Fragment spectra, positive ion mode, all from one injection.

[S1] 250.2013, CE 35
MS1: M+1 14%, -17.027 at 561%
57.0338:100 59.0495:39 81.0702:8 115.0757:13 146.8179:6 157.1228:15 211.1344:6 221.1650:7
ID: Best ion formula, uncertain: C12H28NO4+. Estimated probability 0.67. Observed at 22.4 min.
Fragment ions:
  157.1228: C9H17O2+ (C3H11NO2 lost)
  115.0757: C6H11O2+
  81.0702: C6H9+
  59.0495: C3H7O+
  57.0338: C3H5O+

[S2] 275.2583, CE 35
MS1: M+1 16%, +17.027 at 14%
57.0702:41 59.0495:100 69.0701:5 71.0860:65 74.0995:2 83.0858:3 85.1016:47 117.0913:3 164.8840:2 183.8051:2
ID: Likely formula C16H34O3 ([M+H]+, ion C16H35O3+). Estimated probability 0.99. Observed at 22.4 min.
Possible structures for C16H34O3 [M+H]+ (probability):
  1-(1-decoxypropan-2-yloxy)propan-2-ol, CCCCCCCCCCOCC(C)OCC(C)O, p=0.11
  CC(C)CCCC(C)CCOCC(C)OCC(C)O (in silico), p=0.08
  something else, p=0.81
Fragment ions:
  85.1016: C6H13+
  71.0860: C5H11+
  69.0701: C5H9+
  59.0495: C3H7O+
  57.0702: C4H9+

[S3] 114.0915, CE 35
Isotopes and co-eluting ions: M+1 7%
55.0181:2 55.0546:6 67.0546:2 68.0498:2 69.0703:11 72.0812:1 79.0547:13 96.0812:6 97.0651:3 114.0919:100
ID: The ion is C6H12NO+. Estimated probability 1.00. Observed at 22.4 min.
Fragment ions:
  114.0919: precursor
  97.0651: C6H9O+ (NH3 lost)
  96.0812: C6H10N+ (H2O lost)
  79.0547: C6H7+ (H2O + NH3 lost)
  72.0812: C4H10N+ (C2H2O lost)
  69.0703: C5H9+ (CH3NO lost)
  68.0498: C4H6N+ (C2H6O lost)
  67.0546: C5H7+ (CH5NO lost)
  55.0546: C4H7+ (C2H5NO lost)
  55.0181: C3H3O+ (C3H9N lost)

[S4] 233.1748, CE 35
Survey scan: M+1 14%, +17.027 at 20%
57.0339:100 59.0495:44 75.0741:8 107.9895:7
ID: The ion is C12H25O4+. Estimated probability 0.96. Observed at 22.4 min.
Possible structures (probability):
  3-[3-(3-prop-2-enoxypropoxy)propoxy]propan-1-ol, C=CCOCCCOCCCOCCCO as [M+H]+, p=0.14
  Tetrapropylene glycol, CC(O)COC(C)COC(C)COC(C)CO as [M+H-H2O]+, p=0.06
  something else, p=0.80
Fragment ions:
  59.0495: C3H7O+
  57.0339: C3H5O+

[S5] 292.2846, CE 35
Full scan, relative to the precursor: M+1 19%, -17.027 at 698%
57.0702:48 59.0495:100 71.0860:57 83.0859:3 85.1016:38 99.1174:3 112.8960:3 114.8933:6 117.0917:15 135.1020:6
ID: Likely formula C16H34O3 ([M+NH4]+, ion C16H38NO3+). Estimated probability 0.95. Observed at 22.5 min.
Fragment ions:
  135.1020: C6H15O3+
  117.0917: C6H13O2+
  85.1016: C6H13+
  71.0860: C5H11+
  59.0495: C3H7O+
  57.0702: C4H9+

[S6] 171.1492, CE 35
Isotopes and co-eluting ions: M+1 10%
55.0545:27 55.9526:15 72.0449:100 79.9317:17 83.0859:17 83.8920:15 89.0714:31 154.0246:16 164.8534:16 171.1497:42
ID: Likely formula C9H18N2O ([M+H]+, ion C9H19N2O+). Estimated probability 0.95. Observed at 22.5 min.
Possible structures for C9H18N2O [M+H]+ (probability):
  3-Cyclohexyl-1,1-dimethylurea, CN(C)C(=O)NC1CCCCC1, p=0.25
  something else, p=0.75
Fragment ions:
  171.1497: precursor
  89.0714: C3H9N2O+ (C6H10 lost)
  83.0859: C6H11+ (C3H8N2O lost)
  72.0449: C3H6NO+ (C6H13N lost)
  55.0545: C4H7+

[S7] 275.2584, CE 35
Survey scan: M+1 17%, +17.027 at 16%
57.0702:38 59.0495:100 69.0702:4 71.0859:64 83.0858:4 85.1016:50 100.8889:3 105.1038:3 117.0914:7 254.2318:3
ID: Likely formula C16H34O3 ([M+H]+, ion C16H35O3+). Estimated probability 0.99. Observed at 22.5 min.
Possible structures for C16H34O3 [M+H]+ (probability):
  1-(1-decoxypropan-2-yloxy)propan-2-ol, CCCCCCCCCCOCC(C)OCC(C)O, p=0.11
  CC(C)CCCC(C)CCOCC(C)OCC(C)O (in silico), p=0.08
  something else, p=0.81
Fragment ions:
  117.0914: C6H13O2+
  85.1016: C6H13+
  83.0858: C6H11+
  71.0859: C5H11+
  59.0495: C3H7O+
  57.0702: C4H9+

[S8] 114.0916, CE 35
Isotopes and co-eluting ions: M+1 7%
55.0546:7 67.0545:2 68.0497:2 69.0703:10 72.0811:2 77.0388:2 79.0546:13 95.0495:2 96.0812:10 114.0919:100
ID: The ion is C6H12NO+. Estimated probability 1.00. Observed at 22.5 min.
Fragment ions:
  114.0919: precursor
  96.0812: C6H10N+ (H2O lost)
  79.0546: C6H7+ (H2O + NH3 lost)
  72.0811: C4H10N+ (C2H2O lost)
  69.0703: C5H9+ (CH3NO lost)
  68.0497: C4H6N+ (C2H6O lost)
  67.0545: C5H7+ (CH5NO lost)
  55.0546: C4H7+ (C2H5NO lost)

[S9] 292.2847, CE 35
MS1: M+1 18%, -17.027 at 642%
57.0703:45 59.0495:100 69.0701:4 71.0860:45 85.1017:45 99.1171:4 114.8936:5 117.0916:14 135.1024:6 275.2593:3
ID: Likely formula C16H34O3 ([M+NH4]+, ion C16H38NO3+). Estimated probability 0.95. Observed at 22.5 min.
Fragment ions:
  135.1024: C6H15O3+
  117.0916: C6H13O2+
  99.1171: C7H15+
  85.1017: C6H13+
  71.0860: C5H11+
  69.0701: C5H9+
  59.0495: C3H7O+
  57.0703: C4H9+

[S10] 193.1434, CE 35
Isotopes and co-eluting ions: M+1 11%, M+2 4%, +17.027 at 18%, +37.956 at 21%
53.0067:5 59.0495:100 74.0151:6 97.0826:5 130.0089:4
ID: The ion is C9H21O4+. Estimated probability 0.90. Observed at 22.5 min.
Fragment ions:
  59.0495: C3H7O+

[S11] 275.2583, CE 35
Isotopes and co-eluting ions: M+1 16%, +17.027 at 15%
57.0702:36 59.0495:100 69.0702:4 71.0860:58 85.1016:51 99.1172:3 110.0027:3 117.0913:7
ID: Likely formula C16H34O3 ([M+H]+, ion C16H35O3+). Estimated probability 0.99. Observed at 22.6 min.
Possible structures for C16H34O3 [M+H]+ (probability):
  1-(1-decoxypropan-2-yloxy)propan-2-ol, CCCCCCCCCCOCC(C)OCC(C)O, p=0.11
  CC(C)CCCC(C)CCOCC(C)OCC(C)O (in silico), p=0.08
  something else, p=0.81
Fragment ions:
  117.0913: C6H13O2+
  85.1016: C6H13+
  71.0860: C5H11+
  69.0702: C5H9+
  59.0495: C3H7O+
  57.0702: C4H9+

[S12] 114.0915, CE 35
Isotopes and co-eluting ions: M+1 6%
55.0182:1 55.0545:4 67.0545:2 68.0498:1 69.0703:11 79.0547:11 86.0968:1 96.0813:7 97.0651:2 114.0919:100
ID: The ion is C6H12NO+. Estimated probability 1.00. Observed at 22.6 min.
Fragment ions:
  114.0919: precursor
  97.0651: C6H9O+ (NH3 lost)
  96.0813: C6H10N+ (H2O lost)
  86.0968: C5H12N+ (CO lost)
  79.0547: C6H7+ (H2O + NH3 lost)
  69.0703: C5H9+ (CH3NO lost)
  68.0498: C4H6N+ (C2H6O lost)
  67.0545: C5H7+ (CH5NO lost)
  55.0545: C4H7+ (C2H5NO lost)
  55.0182: C3H3O+ (C3H9N lost)

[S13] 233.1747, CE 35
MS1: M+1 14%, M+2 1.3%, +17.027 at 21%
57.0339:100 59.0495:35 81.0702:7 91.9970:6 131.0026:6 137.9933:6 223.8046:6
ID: The ion is C12H25O4+. Estimated probability 0.98. Observed at 22.6 min.
Possible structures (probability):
  C=CCOCC(C)OCC(C)OCC(C)O as [M+H]+, p=0.05
  Tetrapropylene glycol, CC(O)COC(C)COC(C)COC(C)CO as [M+H-H2O]+, p=0.05
  something else, p=0.90
Fragment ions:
  81.0702: C6H9+
  59.0495: C3H7O+
  57.0339: C3H5O+

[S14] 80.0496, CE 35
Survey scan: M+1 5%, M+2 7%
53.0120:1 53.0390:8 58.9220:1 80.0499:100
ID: The ion is C5H6N+. Estimated probability 1.00. Observed at 22.6 min.
Fragment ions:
  80.0499: precursor
  53.0390: C4H5+ (HCN lost)

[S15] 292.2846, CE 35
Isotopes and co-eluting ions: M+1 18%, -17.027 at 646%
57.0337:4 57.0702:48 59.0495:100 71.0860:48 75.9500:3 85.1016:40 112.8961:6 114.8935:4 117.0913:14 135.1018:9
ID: Likely formula C16H34O3 ([M+NH4]+, ion C16H38NO3+). Estimated probability 0.95. Observed at 22.6 min.
Fragment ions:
  135.1018: C6H15O3+
  117.0913: C6H13O2+
  85.1016: C6H13+
  71.0860: C5H11+
  59.0495: C3H7O+
  57.0702: C4H9+
  57.0337: C3H5O+

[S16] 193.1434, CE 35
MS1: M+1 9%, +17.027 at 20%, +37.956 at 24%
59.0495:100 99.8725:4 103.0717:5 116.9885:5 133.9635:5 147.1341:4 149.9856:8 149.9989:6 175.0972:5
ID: The ion is C9H21O4+. Estimated probability 0.97. Observed at 22.6 min.
Possible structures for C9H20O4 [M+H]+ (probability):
  1-[2-(2-ethoxyethoxy)ethoxy]-2-methoxyethane, CCOCCOCCOCCOC, p=0.20
  2-methoxy-1-[2-(2-methoxyethoxy)ethoxy]propane, COCCOCCOCC(C)OC, p=0.05
  COCCOCCOC(C)(C)CO (in silico), p=0.03
  something else, p=0.72
Fragment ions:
  59.0495: C3H7O+

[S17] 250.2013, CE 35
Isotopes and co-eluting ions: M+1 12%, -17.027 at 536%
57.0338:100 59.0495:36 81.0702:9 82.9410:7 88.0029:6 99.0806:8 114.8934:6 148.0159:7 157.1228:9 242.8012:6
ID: Best ion formula, uncertain: C12H28NO4+. Estimated probability 0.67. Observed at 22.7 min.
Fragment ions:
  157.1228: C9H17O2+ (C3H11NO2 lost)
  99.0806: C6H11O+
  81.0702: C6H9+
  59.0495: C3H7O+
  57.0338: C3H5O+

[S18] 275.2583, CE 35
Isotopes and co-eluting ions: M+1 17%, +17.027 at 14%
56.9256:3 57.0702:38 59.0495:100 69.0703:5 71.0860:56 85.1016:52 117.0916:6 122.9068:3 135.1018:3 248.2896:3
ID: Likely formula C16H34O3 ([M+H]+, ion C16H35O3+). Estimated probability 0.99. Observed at 22.7 min.
Possible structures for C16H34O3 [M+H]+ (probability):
  1-(1-decoxypropan-2-yloxy)propan-2-ol, CCCCCCCCCCOCC(C)OCC(C)O, p=0.11
  CC(C)CCCC(C)CCOCC(C)OCC(C)O (in silico), p=0.08
  something else, p=0.81
Fragment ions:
  117.0916: C6H13O2+
  85.1016: C6H13+
  71.0860: C5H11+
  69.0703: C5H9+
  59.0495: C3H7O+
  57.0702: C4H9+

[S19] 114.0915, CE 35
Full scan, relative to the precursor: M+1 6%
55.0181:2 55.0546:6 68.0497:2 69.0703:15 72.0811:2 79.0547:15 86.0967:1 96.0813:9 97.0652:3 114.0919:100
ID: The ion is C6H12NO+. Estimated probability 1.00. Observed at 22.7 min.
Fragment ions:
  114.0919: precursor
  97.0652: C6H9O+ (NH3 lost)
  96.0813: C6H10N+ (H2O lost)
  86.0967: C5H12N+ (CO lost)
  79.0547: C6H7+ (H2O + NH3 lost)
  72.0811: C4H10N+ (C2H2O lost)
  69.0703: C5H9+ (CH3NO lost)
  68.0497: C4H6N+ (C2H6O lost)
  55.0546: C4H7+ (C2H5NO lost)
  55.0181: C3H3O+ (C3H9N lost)

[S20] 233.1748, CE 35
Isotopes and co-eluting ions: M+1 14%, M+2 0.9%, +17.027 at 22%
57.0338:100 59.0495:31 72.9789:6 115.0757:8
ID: Likely formula C12H24O4 ([M+H]+, ion C12H25O4+). Estimated probability 0.92. Observed at 22.7 min.
Fragment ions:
  115.0757: C6H11O2+
  59.0495: C3H7O+
  57.0338: C3H5O+

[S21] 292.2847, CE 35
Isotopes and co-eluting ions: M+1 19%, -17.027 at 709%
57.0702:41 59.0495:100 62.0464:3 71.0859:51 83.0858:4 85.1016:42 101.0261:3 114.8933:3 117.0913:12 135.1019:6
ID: Likely formula C16H34O3 ([M+NH4]+, ion C16H38NO3+). Estimated probability 0.95. Observed at 22.7 min.
Fragment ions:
  135.1019: C6H15O3+
  117.0913: C6H13O2+
  85.1016: C6H13+
  83.0858: C6H11+
  71.0859: C5H11+
  59.0495: C3H7O+
  57.0702: C4H9+

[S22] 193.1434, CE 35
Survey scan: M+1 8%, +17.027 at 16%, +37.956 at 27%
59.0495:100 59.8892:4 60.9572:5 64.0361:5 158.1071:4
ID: The ion is C9H21O4+. Estimated probability 0.96. Observed at 22.7 min.
Fragment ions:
  59.0495: C3H7O+

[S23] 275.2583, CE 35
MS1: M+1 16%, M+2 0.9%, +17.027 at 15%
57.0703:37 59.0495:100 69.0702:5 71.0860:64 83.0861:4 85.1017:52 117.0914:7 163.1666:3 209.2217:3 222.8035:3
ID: Likely formula C16H34O3 ([M+H]+, ion C16H35O3+). Estimated probability 0.99. Observed at 22.8 min.
Possible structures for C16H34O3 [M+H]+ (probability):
  1-(1-decoxypropan-2-yloxy)propan-2-ol, CCCCCCCCCCOCC(C)OCC(C)O, p=0.11
  CC(C)CCCC(C)CCOCC(C)OCC(C)O (in silico), p=0.08
  something else, p=0.81
Fragment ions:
  117.0914: C6H13O2+
  85.1017: C6H13+
  71.0860: C5H11+
  69.0702: C5H9+
  59.0495: C3H7O+
  57.0703: C4H9+

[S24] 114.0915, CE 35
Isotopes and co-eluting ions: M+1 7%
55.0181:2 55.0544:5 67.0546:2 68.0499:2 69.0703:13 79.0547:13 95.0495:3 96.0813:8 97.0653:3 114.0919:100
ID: The ion is C6H12NO+. Estimated probability 1.00. Observed at 22.8 min.
Fragment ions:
  114.0919: precursor
  97.0653: C6H9O+ (NH3 lost)
  96.0813: C6H10N+ (H2O lost)
  79.0547: C6H7+ (H2O + NH3 lost)
  69.0703: C5H9+ (CH3NO lost)
  68.0499: C4H6N+ (C2H6O lost)
  67.0546: C5H7+ (CH5NO lost)
  55.0544: C4H7+ (C2H5NO lost)
  55.0181: C3H3O+ (C3H9N lost)

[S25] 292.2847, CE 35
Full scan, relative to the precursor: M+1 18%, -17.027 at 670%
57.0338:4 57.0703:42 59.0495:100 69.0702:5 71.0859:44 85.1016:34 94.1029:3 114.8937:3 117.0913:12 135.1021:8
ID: Likely formula C16H34O3 ([M+NH4]+, ion C16H38NO3+). Estimated probability 0.95. Observed at 22.8 min.
Fragment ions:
  135.1021: C6H15O3+
  117.0913: C6H13O2+
  85.1016: C6H13+
  71.0859: C5H11+
  69.0702: C5H9+
  59.0495: C3H7O+
  57.0703: C4H9+

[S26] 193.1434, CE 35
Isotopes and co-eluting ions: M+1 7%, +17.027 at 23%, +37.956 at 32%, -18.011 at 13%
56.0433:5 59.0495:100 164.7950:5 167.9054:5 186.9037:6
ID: The ion is C9H21O4+. Estimated probability 0.96. Observed at 22.8 min.
Fragment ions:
  59.0495: C3H7O+

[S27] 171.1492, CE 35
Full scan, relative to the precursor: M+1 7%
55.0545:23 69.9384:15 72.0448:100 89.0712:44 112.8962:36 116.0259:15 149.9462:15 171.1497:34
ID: Likely formula C9H18N2O ([M+H]+, ion C9H19N2O+). Estimated probability 0.94. Observed at 22.8 min.
Possible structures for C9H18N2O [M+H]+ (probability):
  3-Cyclohexyl-1,1-dimethylurea, CN(C)C(=O)NC1CCCCC1, p=0.25
  something else, p=0.75
Fragment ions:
  171.1497: precursor
  89.0712: C3H9N2O+ (C6H10 lost)
  72.0448: C3H6NO+ (C6H13N lost)
  55.0545: C4H7+

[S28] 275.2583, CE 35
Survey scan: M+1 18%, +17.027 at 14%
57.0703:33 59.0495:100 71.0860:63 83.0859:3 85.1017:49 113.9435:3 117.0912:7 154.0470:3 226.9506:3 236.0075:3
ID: Likely formula C16H34O3 ([M+H]+, ion C16H35O3+). Estimated probability 0.99. Observed at 22.9 min.
Possible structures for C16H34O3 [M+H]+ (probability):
  1-(1-decoxypropan-2-yloxy)propan-2-ol, CCCCCCCCCCOCC(C)OCC(C)O, p=0.11
  CC(C)CCCC(C)CCOCC(C)OCC(C)O (in silico), p=0.08
  something else, p=0.81
Fragment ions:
  117.0912: C6H13O2+
  85.1017: C6H13+
  71.0860: C5H11+
  59.0495: C3H7O+
  57.0703: C4H9+

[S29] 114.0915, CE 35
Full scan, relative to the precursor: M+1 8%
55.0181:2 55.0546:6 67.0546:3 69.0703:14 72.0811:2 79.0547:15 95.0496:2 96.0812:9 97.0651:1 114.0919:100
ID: The ion is C6H12NO+. Estimated probability 1.00. Observed at 22.9 min.
Fragment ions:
  114.0919: precursor
  97.0651: C6H9O+ (NH3 lost)
  96.0812: C6H10N+ (H2O lost)
  79.0547: C6H7+ (H2O + NH3 lost)
  72.0811: C4H10N+ (C2H2O lost)
  69.0703: C5H9+ (CH3NO lost)
  67.0546: C5H7+ (CH5NO lost)
  55.0546: C4H7+ (C2H5NO lost)
  55.0181: C3H3O+ (C3H9N lost)

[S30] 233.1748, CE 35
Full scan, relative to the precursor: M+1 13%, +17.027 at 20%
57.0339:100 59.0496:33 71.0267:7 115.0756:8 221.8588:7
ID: Likely formula C12H24O4 ([M+H]+, ion C12H25O4+). Estimated probability 0.92. Observed at 22.9 min.
Fragment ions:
  115.0756: C6H11O2+
  59.0496: C3H7O+
  57.0339: C3H5O+

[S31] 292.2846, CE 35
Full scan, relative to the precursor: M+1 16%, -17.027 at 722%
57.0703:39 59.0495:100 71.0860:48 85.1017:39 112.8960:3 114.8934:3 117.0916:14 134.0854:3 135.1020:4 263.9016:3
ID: Likely formula C16H34O3 ([M+NH4]+, ion C16H38NO3+). Estimated probability 0.95. Observed at 22.9 min.
Fragment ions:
  117.0916: C6H13O2+
  85.1017: C6H13+
  71.0860: C5H11+
  59.0495: C3H7O+
  57.0703: C4H9+

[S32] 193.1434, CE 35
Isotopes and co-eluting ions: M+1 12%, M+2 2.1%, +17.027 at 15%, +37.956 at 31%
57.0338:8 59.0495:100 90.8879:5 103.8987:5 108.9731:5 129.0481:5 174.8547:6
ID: The ion is C9H21O4+. Estimated probability 0.95. Observed at 22.9 min.
Possible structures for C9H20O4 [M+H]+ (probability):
  2-[2-(2-hydroxypropoxy)propoxy]propan-1-ol, CC(O)COC(C)COC(C)CO, p=0.25
  CC(CO)OCCCOCCCO (in silico), p=0.04
  CCOCCC(OCC)OCCO (in silico), p=0.03
  something else, p=0.68
Fragment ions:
  59.0495: C3H7O+
  57.0338: C3H5O+

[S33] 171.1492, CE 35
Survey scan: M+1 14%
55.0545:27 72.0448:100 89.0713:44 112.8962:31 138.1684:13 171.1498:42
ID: Likely formula C9H18N2O ([M+H]+, ion C9H19N2O+). Estimated probability 0.95. Observed at 22.9 min.
Possible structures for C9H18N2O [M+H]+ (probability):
  3-Cyclohexyl-1,1-dimethylurea, CN(C)C(=O)NC1CCCCC1, p=0.25
  something else, p=0.75
Fragment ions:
  171.1498: precursor
  89.0713: C3H9N2O+ (C6H10 lost)
  72.0448: C3H6NO+ (C6H13N lost)
  55.0545: C4H7+

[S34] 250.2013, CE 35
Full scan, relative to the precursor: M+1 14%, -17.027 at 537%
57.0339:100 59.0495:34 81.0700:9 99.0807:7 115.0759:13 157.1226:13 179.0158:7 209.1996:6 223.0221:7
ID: Best ion formula, uncertain: C12H28NO4+. Estimated probability 0.82. Observed at 22.9 min.
Fragment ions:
  157.1226: C9H17O2+ (C3H11NO2 lost)
  115.0759: C6H11O2+
  99.0807: C6H11O+
  81.0700: C6H9+
  59.0495: C3H7O+
  57.0339: C3H5O+

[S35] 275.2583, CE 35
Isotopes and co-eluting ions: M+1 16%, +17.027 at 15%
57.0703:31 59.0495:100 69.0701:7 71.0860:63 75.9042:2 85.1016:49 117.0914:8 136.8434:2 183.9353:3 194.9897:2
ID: Likely formula C16H34O3 ([M+H]+, ion C16H35O3+). Estimated probability 0.99. Observed at 23.0 min.
Possible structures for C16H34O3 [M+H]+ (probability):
  1-(1-decoxypropan-2-yloxy)propan-2-ol, CCCCCCCCCCOCC(C)OCC(C)O, p=0.11
  CC(C)CCCC(C)CCOCC(C)OCC(C)O (in silico), p=0.08
  something else, p=0.81
Fragment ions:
  117.0914: C6H13O2+
  85.1016: C6H13+
  71.0860: C5H11+
  69.0701: C5H9+
  59.0495: C3H7O+
  57.0703: C4H9+

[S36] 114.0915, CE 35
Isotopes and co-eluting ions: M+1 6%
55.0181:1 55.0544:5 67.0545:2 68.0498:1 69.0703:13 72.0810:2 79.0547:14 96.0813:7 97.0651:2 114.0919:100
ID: The ion is C6H12NO+. Estimated probability 1.00. Observed at 23.0 min.
Fragment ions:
  114.0919: precursor
  97.0651: C6H9O+ (NH3 lost)
  96.0813: C6H10N+ (H2O lost)
  79.0547: C6H7+ (H2O + NH3 lost)
  72.0810: C4H10N+ (C2H2O lost)
  69.0703: C5H9+ (CH3NO lost)
  68.0498: C4H6N+ (C2H6O lost)
  67.0545: C5H7+ (CH5NO lost)
  55.0544: C4H7+ (C2H5NO lost)
  55.0181: C3H3O+ (C3H9N lost)

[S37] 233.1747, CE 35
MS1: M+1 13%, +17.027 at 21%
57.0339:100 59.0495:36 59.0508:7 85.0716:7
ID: The ion is C12H25O4+. Estimated probability 0.99. Observed at 23.0 min.
Fragment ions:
  59.0495: C3H7O+
  57.0339: C3H5O+

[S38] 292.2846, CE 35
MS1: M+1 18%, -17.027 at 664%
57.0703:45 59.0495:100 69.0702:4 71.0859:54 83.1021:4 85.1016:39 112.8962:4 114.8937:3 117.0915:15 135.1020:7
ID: Likely formula C16H34O3 ([M+NH4]+, ion C16H38NO3+). Estimated probability 0.95. Observed at 23.0 min.
Fragment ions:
  135.1020: C6H15O3+
  117.0915: C6H13O2+
  85.1016: C6H13+
  71.0859: C5H11+
  59.0495: C3H7O+
  57.0703: C4H9+

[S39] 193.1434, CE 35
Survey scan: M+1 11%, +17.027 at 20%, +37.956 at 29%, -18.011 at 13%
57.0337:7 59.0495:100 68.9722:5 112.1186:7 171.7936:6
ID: The ion is C9H21O4+. Estimated probability 0.98. Observed at 23.0 min.
Possible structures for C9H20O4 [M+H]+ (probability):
  2-[2-(2-hydroxypropoxy)propoxy]propan-1-ol, CC(O)COC(C)COC(C)CO, p=0.30
  CC(CO)OCCCOCCCO (in silico), p=0.03
  something else, p=0.67
Fragment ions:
  59.0495: C3H7O+
  57.0337: C3H5O+

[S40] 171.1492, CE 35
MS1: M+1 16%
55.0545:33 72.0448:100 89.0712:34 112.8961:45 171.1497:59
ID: Likely formula C9H18N2O ([M+H]+, ion C9H19N2O+). Estimated probability 0.95. Observed at 23.0 min.
Possible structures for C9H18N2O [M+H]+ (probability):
  3-Cyclohexyl-1,1-dimethylurea, CN(C)C(=O)NC1CCCCC1, p=0.25
  something else, p=0.75
Fragment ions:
  171.1497: precursor
  89.0712: C3H9N2O+ (C6H10 lost)
  72.0448: C3H6NO+ (C6H13N lost)
  55.0545: C4H7+

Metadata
Species: Vibrio cholerae
Instrument: Thermo Fusion Orbitrap
Sample: strain: N16961 background; method: hilic pos; material: bacterial cells; sample source: Bacterial origin; factor: mutanat
Title: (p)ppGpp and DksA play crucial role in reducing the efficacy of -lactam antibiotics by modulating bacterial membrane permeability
